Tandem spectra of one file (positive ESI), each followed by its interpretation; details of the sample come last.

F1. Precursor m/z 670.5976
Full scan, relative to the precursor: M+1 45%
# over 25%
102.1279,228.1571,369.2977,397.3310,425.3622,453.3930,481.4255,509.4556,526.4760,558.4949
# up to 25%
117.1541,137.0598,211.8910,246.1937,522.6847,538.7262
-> Composition C40H80NO6+; not identified further. Likely class: Glycerolipids. Estimated probability 0.99. Elutes at 1166 s. Energy setting: 23.
Peak formulas, by exact mass: m/z 509.4556 C32H61O4+; m/z 481.4255 C30H57O4+; m/z 453.3930 C28H53O4+; m/z 425.3622 C26H49O4+; m/z 397.3310 C24H45O4+; m/z 137.0598 C8H9O2+

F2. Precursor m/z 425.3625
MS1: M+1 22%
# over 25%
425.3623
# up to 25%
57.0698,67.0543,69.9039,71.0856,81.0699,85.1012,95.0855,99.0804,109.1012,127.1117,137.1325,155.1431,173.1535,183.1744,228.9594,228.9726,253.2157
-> Composition C26H49O4+; not identified further. Possibly formed in the source. Estimated probability 1.00. Elutes at 1166 s. Energy setting: 23.
Peak formulas, by exact mass: m/z 425.3623 C26H49O4+ precursor; m/z 253.2157 C16H29O2+; m/z 183.1744 C12H23O+; m/z 173.1535 C10H21O2+; m/z 155.1431 C10H19O+; m/z 137.1325 C10H17+; m/z 127.1117 C8H15O+; m/z 109.1012 C8H13+; m/z 99.0804 C6H11O+; m/z 95.0855 C7H11+; m/z 85.1012 C6H13+; m/z 81.0699 C6H9+; m/z 71.0856 C5H11+; m/z 67.0543 C5H7+; m/z 57.0698 C4H9+

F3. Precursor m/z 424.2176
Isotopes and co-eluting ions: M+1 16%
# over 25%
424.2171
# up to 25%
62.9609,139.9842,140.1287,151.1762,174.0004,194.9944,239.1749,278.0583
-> No annotation. Elutes at 1166 s. Energy setting: 23.

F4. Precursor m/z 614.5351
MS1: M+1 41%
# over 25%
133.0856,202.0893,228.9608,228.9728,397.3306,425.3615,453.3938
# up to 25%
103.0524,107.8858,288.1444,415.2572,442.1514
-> Ion formula probably C36H72NO6+. Elutes at 1169 s. Energy setting: 23.
Peak formulas, by exact mass: m/z 453.3938 C28H53O4+; m/z 425.3615 C26H49O4+; m/z 397.3306 C24H45O4+

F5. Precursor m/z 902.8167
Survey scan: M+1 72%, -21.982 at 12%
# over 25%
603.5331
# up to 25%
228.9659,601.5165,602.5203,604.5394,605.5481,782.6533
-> Level 3: TG 54:3 | C57H104O6 | [M+NH4]+. Elutes at 1170 s. Energy setting: 23.
Peak formulas, by exact mass: m/z 603.5331 C39H71O4+

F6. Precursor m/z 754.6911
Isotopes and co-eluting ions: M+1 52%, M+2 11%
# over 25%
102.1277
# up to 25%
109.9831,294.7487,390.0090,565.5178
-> Composition C46H92NO6+; not identified further. Likely class: Glycerolipids. Estimated probability 0.93. Elutes at 1171 s. Energy setting: 23.
Peak formulas, by exact mass: m/z 565.5178 C36H69O4+

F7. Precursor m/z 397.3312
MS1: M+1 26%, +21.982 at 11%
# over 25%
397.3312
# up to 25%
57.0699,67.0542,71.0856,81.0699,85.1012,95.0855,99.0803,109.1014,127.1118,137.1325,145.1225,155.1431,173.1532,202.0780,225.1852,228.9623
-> Composition C24H45O4+; not identified further. Possibly formed in the source. Estimated probability 0.99. Elutes at 1174 s. Energy setting: 23.
Peak formulas, by exact mass: m/z 397.3312 C24H45O4+ precursor; m/z 225.1852 C14H25O2+; m/z 173.1532 C10H21O2+; m/z 155.1431 C10H19O+; m/z 145.1225 C8H17O2+; m/z 137.1325 C10H17+; m/z 127.1118 C8H15O+; m/z 109.1014 C8H13+; m/z 99.0803 C6H11O+; m/z 95.0855 C7H11+; m/z 85.1012 C6H13+; m/z 81.0699 C6H9+; m/z 71.0856 C5H11+; m/z 67.0542 C5H7+; m/z 57.0699 C4H9+

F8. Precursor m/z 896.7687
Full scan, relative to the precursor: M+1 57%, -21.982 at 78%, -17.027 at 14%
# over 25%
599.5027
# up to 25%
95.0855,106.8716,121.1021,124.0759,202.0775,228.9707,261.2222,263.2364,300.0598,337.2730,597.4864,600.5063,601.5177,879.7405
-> Level 3: TG 54:6 | C57H98O6 | [M+NH4]+. Elutes at 1174 s. Energy setting: 23.
Peak formulas, by exact mass: m/z 601.5177 C39H69O4+; m/z 599.5027 C39H67O4+; m/z 597.4864 C39H65O4+; m/z 202.0775 C16H10+•

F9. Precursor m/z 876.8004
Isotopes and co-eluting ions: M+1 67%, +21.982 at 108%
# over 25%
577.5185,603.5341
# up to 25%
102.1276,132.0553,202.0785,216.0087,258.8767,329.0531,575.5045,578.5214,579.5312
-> Lipid: TG 52:2 (C55H102O6, [M+NH4]+). Elutes at 1174 s. Energy setting: 23.
Peak formulas, by exact mass: m/z 603.5341 C39H71O4+; m/z 577.5185 C37H69O4+; m/z 575.5045 C37H67O4+

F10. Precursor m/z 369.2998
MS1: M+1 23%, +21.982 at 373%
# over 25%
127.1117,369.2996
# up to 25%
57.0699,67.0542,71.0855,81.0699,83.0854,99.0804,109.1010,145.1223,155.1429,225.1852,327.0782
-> Composition C22H41O4+; not identified further. Possibly formed in the source. Estimated probability 1.00. Elutes at 1176 s. Energy setting: 23.
Peak formulas, by exact mass: m/z 369.2996 C22H41O4+ precursor; m/z 225.1852 C14H25O2+; m/z 145.1223 C8H17O2+; m/z 127.1117 C8H15O+; m/z 109.1010 C8H13+; m/z 99.0804 C6H11O+; m/z 81.0699 C6H9+; m/z 67.0542 C5H7+; m/z 57.0699 C4H9+

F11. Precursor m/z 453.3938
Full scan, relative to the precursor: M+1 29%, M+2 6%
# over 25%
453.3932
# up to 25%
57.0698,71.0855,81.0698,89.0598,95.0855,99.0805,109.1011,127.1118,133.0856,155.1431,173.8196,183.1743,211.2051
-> Composition C28H53O4+; not identified further. Possibly formed in the source. Estimated probability 0.94. Elutes at 1176 s. Energy setting: 23.
Peak formulas, by exact mass: m/z 453.3932 C28H53O4+ precursor; m/z 211.2051 C14H27O+; m/z 183.1743 C12H23O+; m/z 155.1431 C10H19O+; m/z 127.1118 C8H15O+; m/z 109.1011 C8H13+; m/z 99.0805 C6H11O+; m/z 95.0855 C7H11+; m/z 81.0698 C6H9+; m/z 71.0855 C5H11+; m/z 57.0698 C4H9+

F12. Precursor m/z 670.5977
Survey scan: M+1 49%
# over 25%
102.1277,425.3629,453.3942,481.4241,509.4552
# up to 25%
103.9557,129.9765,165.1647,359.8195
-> Composition C40H80NO6+; not identified further. Likely class: Glycerolipids. Estimated probability 0.99. Elutes at 1177 s. Energy setting: 23.
Peak formulas, by exact mass: m/z 509.4552 C32H61O4+; m/z 481.4241 C30H57O4+; m/z 453.3942 C28H53O4+; m/z 425.3629 C26H49O4+; m/z 165.1647 C12H21+

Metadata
Sample origin: Homo sapiens
Mass spectrometer: Thermo Orbitrap Exploris 240
Preparation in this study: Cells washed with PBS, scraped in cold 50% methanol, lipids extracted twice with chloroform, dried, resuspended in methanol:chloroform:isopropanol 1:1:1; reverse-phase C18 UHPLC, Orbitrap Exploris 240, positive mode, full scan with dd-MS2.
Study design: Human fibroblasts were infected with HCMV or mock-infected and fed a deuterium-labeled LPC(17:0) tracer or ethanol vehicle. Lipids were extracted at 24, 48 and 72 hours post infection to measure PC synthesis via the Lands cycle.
Material: cultured fibroblast cells
Treatment: mock infection
Strain: HFF-hTERT fibroblasts
Time: 24 hours post infection
Study: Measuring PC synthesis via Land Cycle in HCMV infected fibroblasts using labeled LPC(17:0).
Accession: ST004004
